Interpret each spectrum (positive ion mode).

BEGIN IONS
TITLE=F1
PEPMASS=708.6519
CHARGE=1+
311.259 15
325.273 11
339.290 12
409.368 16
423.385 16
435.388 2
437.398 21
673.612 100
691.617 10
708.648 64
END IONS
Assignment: Level 3: DG 41:2 | C44H82O5 | [M+NH4]+. RT 9.2 min.
Annotated peaks: 311.259: C19H35O3+ | 325.273: C20H37O3+ | 339.290: C21H39O3+ | 409.368: C26H49O3+ | 423.385: C27H51O3+ | 437.398: C28H53O3+ | 673.612: C44H81O4+ (loss of H2O + NH3) | 708.648: C44H86NO5+ precursor

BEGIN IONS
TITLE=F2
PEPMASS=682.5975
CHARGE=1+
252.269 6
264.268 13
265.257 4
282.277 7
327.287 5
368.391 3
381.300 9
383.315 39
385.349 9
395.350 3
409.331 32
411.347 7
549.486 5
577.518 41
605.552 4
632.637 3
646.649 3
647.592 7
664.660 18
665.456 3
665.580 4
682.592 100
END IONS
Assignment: Precursor ion composition C41H80NO6+; no structure assigned. RT 8.9 min.
Annotated peaks: 252.269: C17H34N+ | 264.268: C18H34N+ | 368.391: C24H50NO+ | 381.300: C23H41O4+ | 383.315: C23H43O4+ | 395.350: C25H47O3+ | 409.331: C25H45O4+ | 411.347: C25H47O4+ | 549.486: C35H65O4+ | 577.518: C37H69O4+ | 605.552: C39H73O4+ (loss of C2H7NO2) | 682.592: C41H80NO6+ precursor

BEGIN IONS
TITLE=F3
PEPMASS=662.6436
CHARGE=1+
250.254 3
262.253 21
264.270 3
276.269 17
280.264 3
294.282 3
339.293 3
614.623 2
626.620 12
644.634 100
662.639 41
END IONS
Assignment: C43H84NO3+; most likely C43H83NO3 as [M+H]+. No structure assigned. (p = 0.98). RT 8.9 min.
Annotated peaks: 262.253: C18H32N+ | 276.269: C19H34N+ | 626.620: C43H80NO+ (loss of 2 H2O) | 644.634: C43H82NO2+ (loss of H2O) | 662.639: C43H84NO3+ precursor

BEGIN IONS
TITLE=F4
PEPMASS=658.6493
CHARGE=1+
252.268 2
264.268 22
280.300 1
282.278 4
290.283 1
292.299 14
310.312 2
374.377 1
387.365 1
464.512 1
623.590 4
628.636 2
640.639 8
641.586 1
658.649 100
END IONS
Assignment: Lipid: Cer 44:2;O2 (C44H85NO3, [M+H-H2O]+). RT 9.0 min.
Annotated peaks: 252.268: C17H34N+ | 264.268: C18H34N+ | 280.300: C19H38N+ | 282.278: C18H36NO+ | 290.283: C20H36N+ | 292.299: C20H38N+ | 310.312: C20H40NO+ | 387.365: C27H47O+ | 628.636: C43H82NO+ (loss of CH2O) | 640.639: C44H82NO+ (loss of H2O) | 658.649: C44H84NO2+ precursor

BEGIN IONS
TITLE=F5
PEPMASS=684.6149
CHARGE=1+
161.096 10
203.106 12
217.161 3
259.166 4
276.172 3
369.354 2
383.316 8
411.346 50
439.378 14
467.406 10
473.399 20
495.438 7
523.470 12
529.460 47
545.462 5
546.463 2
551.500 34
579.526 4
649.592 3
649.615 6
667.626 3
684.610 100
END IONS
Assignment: triacylglycerol; TG 38:0; C41H78O6; [M+NH4]+. RT 9.2 min.
Annotated peaks: 161.096: C11H13O+ | 203.106: C13H15O2+ | 369.354: C27H45+ | 383.316: C23H43O4+ | 411.346: C25H47O4+ | 439.378: C27H51O4+ | 495.438: C31H59O4+ | 523.470: C33H63O4+ | 684.610: C41H82NO6+ precursor

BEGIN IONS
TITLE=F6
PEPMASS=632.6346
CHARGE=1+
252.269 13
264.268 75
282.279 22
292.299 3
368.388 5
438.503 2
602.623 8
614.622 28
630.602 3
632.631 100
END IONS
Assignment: Ion formula C42H82NO2+; adduct and structure open. (p = 1.00). RT 8.9 min.
Annotated peaks: 252.269: C17H34N+ | 264.268: C18H34N+ | 282.279: C18H36NO+ | 368.388: C24H50NO+ | 602.623: C41H80NO+ (loss of CH2O) | 614.622: C42H80NO+ (loss of H2O) | 632.631: C42H82NO2+ precursor

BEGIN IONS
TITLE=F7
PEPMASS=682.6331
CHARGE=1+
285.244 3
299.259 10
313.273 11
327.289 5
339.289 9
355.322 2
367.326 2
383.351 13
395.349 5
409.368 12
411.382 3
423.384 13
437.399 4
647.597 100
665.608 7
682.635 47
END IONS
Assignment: Tentative composition C42H84NO5+. RT 9.1 min.
Annotated peaks: 299.259: C18H35O3+ | 313.273: C19H37O3+ | 327.289: C20H39O3+ | 339.289: C21H39O3+ | 383.351: C24H47O3+ | 409.368: C26H49O3+ | 423.384: C27H51O3+ | 647.597: C42H79O4+ (loss of H2O + NH3) | 665.608: C42H81O5+ (loss of NH3) | 682.635: C42H84NO5+ precursor

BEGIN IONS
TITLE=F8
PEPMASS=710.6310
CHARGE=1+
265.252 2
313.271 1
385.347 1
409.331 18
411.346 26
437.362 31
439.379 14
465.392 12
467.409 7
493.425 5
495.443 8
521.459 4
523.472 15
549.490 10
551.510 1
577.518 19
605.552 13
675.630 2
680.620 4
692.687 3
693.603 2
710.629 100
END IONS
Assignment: triacylglycerol; TG 40:1; C43H80O6; [M+NH4]+. Sum composition; the individual chains are not resolved. RT 9.3 min.
Annotated peaks: 265.252: C18H33O+ | 409.331: C25H45O4+ | 411.346: C25H47O4+ | 437.362: C27H49O4+ | 439.379: C27H51O4+ | 465.392: C29H53O4+ | 467.409: C29H55O4+ | 493.425: C31H57O4+ | 495.443: C31H59O4+ | 521.459: C33H61O4+ | 523.472: C33H63O4+ | 549.490: C35H65O4+ | 577.518: C37H69O4+ | 605.552: C39H73O4+ | 680.620: C42H82NO5+ (loss of CH2O) | 693.603: C43H81O6+ (loss of NH3) | 710.629: C43H84NO6+ precursor

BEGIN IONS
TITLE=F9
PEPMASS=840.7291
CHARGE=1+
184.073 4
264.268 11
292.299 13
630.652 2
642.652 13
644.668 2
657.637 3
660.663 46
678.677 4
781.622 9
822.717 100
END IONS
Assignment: C50H98NO8+; most likely C50H97NO8 as [M+H]+. No structure assigned. (p = 0.98). RT 8.9 min.
Annotated peaks: 264.268: C18H34N+ | 292.299: C20H38N+ | 642.652: C44H84NO+ | 660.663: C44H86NO2+ | 678.677: C44H88NO3+ | 822.717: C50H96NO7+ (loss of H2O)

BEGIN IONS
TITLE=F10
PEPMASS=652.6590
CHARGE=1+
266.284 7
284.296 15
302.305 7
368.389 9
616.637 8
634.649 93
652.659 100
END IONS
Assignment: Lipid Cer 42:0;O2 (C42H85NO3, [M+H]+), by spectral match. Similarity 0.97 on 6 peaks. RT 9.2 min.
Annotated peaks: 266.284: C18H36N+ | 284.296: C18H38NO+ | 302.305: C18H40NO2+ | 368.389: C24H50NO+ | 616.637: C42H82NO+ (loss of 2 H2O) | 634.649: C42H84NO2+ (loss of H2O) | 652.659: C42H86NO3+ precursor

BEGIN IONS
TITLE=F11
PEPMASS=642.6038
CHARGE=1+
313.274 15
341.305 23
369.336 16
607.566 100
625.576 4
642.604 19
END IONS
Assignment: diacylglycerol; DG 36:0; C39H76O5; [M+NH4]+. Sum composition; the individual chains are not resolved. RT 8.9 min.
Annotated peaks: 313.274: C19H37O3+ | 341.305: C21H41O3+ | 369.336: C23H45O3+ | 607.566: C39H75O4+ (loss of H2O + NH3) | 642.604: C39H80NO5+ precursor

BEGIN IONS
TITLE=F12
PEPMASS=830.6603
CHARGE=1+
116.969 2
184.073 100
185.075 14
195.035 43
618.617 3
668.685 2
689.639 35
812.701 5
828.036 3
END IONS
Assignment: The ion is best explained as C47H93NO8P+. RT 8.8 min.
Annotated peaks: 184.073: C5H15NO4P+

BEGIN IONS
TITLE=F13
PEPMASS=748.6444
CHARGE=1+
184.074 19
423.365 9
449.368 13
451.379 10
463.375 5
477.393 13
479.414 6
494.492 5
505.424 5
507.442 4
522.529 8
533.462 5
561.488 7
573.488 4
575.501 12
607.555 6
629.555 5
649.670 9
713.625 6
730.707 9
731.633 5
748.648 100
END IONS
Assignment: Precursor ion composition C46H86NO6+; no structure assigned. RT 9.2 min.
Annotated peaks: 184.074: C9H12O4+• | 451.379: C28H51O4+ | 477.393: C30H53O4+ | 494.492: C32H64NO2+ | 505.424: C32H57O4+ | 507.442: C32H59O4+ | 561.488: C36H65O4+ | 573.488: C37H65O4+ | 575.501: C37H67O4+ | 748.648: C46H86NO6+ precursor

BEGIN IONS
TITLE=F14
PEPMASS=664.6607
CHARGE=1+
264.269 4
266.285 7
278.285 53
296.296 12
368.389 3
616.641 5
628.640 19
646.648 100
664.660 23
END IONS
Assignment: Ion formula C43H86NO3+; adduct and structure open. (p = 1.00). RT 9.1 min.
Annotated peaks: 264.269: C18H34N+ | 266.285: C18H36N+ | 278.285: C19H36N+ | 296.296: C19H38NO+ | 616.641: C42H82NO+ (loss of CH4O2) | 628.640: C43H82NO+ (loss of 2 H2O) | 646.648: C43H84NO2+ (loss of H2O) | 664.660: C43H86NO3+ precursor

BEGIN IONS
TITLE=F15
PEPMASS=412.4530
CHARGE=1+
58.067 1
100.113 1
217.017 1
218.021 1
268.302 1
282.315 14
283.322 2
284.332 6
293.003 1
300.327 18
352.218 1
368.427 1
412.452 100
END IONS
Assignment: C27H58NO+; most likely C27H58NO as [M]+. No structure assigned. (p = 0.92). RT 9.2 min.
Annotated peaks: 282.315: C19H40N+ | 284.332: C19H42N+ | 300.327: C19H42NO+ | 368.427: C25H54N+ (loss of C2H4O) | 412.452: C27H58NO+ precursor

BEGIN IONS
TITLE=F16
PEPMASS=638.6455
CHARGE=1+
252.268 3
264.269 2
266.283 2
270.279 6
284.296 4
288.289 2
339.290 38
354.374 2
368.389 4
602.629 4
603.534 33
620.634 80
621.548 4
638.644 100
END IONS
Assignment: C41H84NO3+; most likely C41H83NO3 as [M+H]+. No structure assigned. Likely class: Sphingolipids. (p = 0.99). RT 8.9 min.
Annotated peaks: 270.279: C17H36NO+ | 284.296: C18H38NO+ | 339.290: C21H39O3+ | 368.389: C24H50NO+ | 620.634: C41H82NO2+ (loss of H2O) | 638.644: C41H84NO3+ precursor

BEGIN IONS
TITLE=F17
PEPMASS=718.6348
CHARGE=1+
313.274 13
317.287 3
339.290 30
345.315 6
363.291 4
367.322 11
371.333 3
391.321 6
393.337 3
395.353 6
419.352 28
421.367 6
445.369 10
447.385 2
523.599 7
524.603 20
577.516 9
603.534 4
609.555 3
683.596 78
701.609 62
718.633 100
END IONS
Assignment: Lipid: DG 42:4 (C45H80O5, [M+NH4]+). RT 8.8 min.
Annotated peaks: 313.274: C19H37O3+ | 339.290: C21H39O3+ | 345.315: C24H41O+ | 363.291: C23H39O3+ | 367.322: C23H43O3+ | 371.333: C26H43O+ | 391.321: C25H43O3+ | 395.353: C25H47O3+ | 419.352: C27H47O3+ | 421.367: C27H49O3+ | 445.369: C29H49O3+ | 603.534: C39H71O4+ | 683.596: C45H79O4+ (loss of H2O + NH3) | 701.609: C45H81O5+ (loss of NH3) | 718.633: C45H84NO5+ precursor

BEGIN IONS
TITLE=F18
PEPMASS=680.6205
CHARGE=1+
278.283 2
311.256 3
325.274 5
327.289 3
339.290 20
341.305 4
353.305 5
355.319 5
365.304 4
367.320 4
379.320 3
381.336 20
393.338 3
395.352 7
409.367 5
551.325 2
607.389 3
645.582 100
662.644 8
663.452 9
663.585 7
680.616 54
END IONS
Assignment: C42H82NO5+; most likely C42H78O5 as [M+NH4]+. No structure assigned. (p = 0.97). RT 8.8 min.
Annotated peaks: 325.274: C20H37O3+ | 339.290: C21H39O3+ | 341.305: C21H41O3+ | 353.305: C22H41O3+ | 355.319: C22H43O3+ | 367.320: C23H43O3+ | 381.336: C24H45O3+ | 395.352: C25H47O3+ | 409.367: C26H49O3+ | 645.582: C42H77O4+ (loss of H2O + NH3) | 680.616: C42H82NO5+ precursor

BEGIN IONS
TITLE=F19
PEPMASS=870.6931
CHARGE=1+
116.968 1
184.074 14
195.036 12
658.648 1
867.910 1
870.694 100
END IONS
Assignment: Lipid: PC 42:2 (C50H96NO8P, [M+H]+). RT 8.9 min.
Annotated peaks: 184.074: C5H15NO4P+ | 658.648: C44H84NO2+ | 870.694: C50H97NO8P+ precursor

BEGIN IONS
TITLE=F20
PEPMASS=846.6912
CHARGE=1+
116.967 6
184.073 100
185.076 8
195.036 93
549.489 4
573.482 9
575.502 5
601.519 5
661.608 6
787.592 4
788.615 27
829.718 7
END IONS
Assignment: Level 3: PC 40:0 | C48H96NO8P | [M+H]+. RT 9.2 min.
Annotated peaks: 184.073: C5H15NO4P+ | 788.615: C44H87NO8P+ (loss of C4H10)

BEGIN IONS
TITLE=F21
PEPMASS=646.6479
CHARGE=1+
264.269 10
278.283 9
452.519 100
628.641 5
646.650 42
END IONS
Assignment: Ion formula C43H84NO2+; adduct and structure open. Likely class: Sphingolipids. (p = 0.92). RT 9.2 min.
Annotated peaks: 264.269: C18H34N+ | 278.283: C19H36N+ | 452.519: C31H66N+ | 628.641: C43H82NO+ (loss of H2O) | 646.650: C43H84NO2+ precursor

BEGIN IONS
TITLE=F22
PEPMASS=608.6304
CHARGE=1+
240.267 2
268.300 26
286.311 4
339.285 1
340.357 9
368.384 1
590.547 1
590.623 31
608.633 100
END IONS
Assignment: C40H82NO2+; most likely C40H81NO2 as [M+H]+. No structure assigned. (p = 1.00). RT 9.0 min.
Annotated peaks: 268.300: C18H38N+ | 286.311: C18H40NO+ | 340.357: C22H46NO+ | 590.623: C40H80NO+ (loss of H2O) | 608.633: C40H82NO2+ precursor
Chance of each structure for C40H81NO2 [M+H]+: 0.30 N-[(2S,3R)-3-hydroxyoctadecan-2-yl]docosanamide, CCCCCCCCCCCCCCCCCCCCCC(=O)NC(C)C(O)CCCCCCCCCCCCCCC | 0.05 CCCCCCCCCCCCCCCCCCCCCC(=O)NC(CO)CCCCCCCCCCCCCCCC (in silico) | 0.65 none of these

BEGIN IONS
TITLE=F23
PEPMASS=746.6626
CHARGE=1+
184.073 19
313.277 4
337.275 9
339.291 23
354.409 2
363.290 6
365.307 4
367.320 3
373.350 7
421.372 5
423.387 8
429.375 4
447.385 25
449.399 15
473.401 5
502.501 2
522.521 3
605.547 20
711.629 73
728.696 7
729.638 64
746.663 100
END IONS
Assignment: [M+NH4]+ of DG 44:4, C47H84O5 (rule-based lipid annotation). RT 9.2 min.
Annotated peaks: 337.275: C21H37O3+ | 339.291: C21H39O3+ | 363.290: C23H39O3+ | 365.307: C23H41O3+ | 367.320: C23H43O3+ | 429.375: C29H49O2+ | 447.385: C29H51O3+ | 449.399: C29H53O3+ | 473.401: C31H53O3+ | 711.629: C47H83O4+ (loss of H2O + NH3) | 729.638: C47H85O5+ (loss of NH3) | 746.663: C47H88NO5+ precursor

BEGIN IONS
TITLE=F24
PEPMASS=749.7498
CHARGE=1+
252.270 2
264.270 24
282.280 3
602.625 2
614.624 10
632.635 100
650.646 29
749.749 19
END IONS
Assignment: Lipid Cer 48:2;O2 (C48H93NO3, [M+NH4]+); chains and positions are not fixed. (p = 0.91). RT 8.9 min.
Annotated peaks: 264.270: C18H34N+ | 632.635: C42H82NO2+ | 650.646: C42H84NO3+ (loss of C6H13N) | 749.749: C48H97N2O3+ precursor

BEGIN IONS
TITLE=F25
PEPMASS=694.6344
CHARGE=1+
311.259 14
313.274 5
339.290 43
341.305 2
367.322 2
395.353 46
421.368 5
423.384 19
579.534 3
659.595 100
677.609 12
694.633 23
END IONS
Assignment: DG 40:2, C43H80O5, [M+NH4]+; diacylglycerol by its class-specific fragments. RT 9.0 min.
Annotated peaks: 311.259: C19H35O3+ | 313.274: C19H37O3+ | 339.290: C21H39O3+ | 395.353: C25H47O3+ | 421.368: C27H49O3+ | 423.384: C27H51O3+ | 659.595: C43H79O4+ (loss of H2O + NH3) | 677.609: C43H81O5+ (loss of NH3) | 694.633: C43H84NO5+ precursor

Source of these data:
Organism: Homo sapiens
Strain: HepG2
Material: cultured liver cells
Method: positive mode QTOF
Project: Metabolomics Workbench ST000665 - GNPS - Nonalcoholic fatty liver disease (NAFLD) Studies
Keywords: Metabolomics Workbench, ST000665, MS analysis
